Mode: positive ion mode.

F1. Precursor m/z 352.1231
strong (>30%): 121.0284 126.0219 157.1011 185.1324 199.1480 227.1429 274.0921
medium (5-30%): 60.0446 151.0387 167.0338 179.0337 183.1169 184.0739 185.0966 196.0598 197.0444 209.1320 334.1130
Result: Likely formula C13H21NO10 ([M+H]+, ion C13H22NO10+). tR 3.4 min.
Possible structures for C13H21NO10 [M+H]+ (probability): N-Acetyl-9-O-acetylneuraminic acid, CC(=O)NC1C(O)CC(O)(C(=O)O)OC1C(O)C(O)COC(C)=O (0.15); CC(=O)NC1C(OC(C)=O)CC(O)(C(=O)O)OC1C(O)C(O)CO (0.06); 7-O-Acetyl-N-acetylneuraminic acid, CC(=O)NC1C(O)CC(O)(C(=O)O)OC1C(OC(C)=O)C(O)CO (0.06); CC(=O)NC1C(O)CC(OC(C)=O)(C(=O)O)OC1C(O)C(O)CO (0.04); CC(=O)NC1C(O)CC(OCC=O)(C(=O)O)OC1C(O)C(O)CO (0.03); something else (0.66)
Peak assignments: 334.1130 C13H20NO9+; 274.0921 C11H16NO7+; 184.0739 C9H12O4+•; 179.0337 C9H7O4+; 167.0338 C8H7O4+; 157.1011 C12H13+; 151.0387 C8H7O3+; 121.0284 C7H5O2+; 60.0446 C2H6NO+

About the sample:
Species: Mus musculus
MS platform: Q Exactive
Material: small intestine contents
Treatment: Trypanosoma cruzi infection
Time: 89 days post infection
Method: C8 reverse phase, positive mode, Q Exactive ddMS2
Project: Mice GIMap Small-Intestine Positive
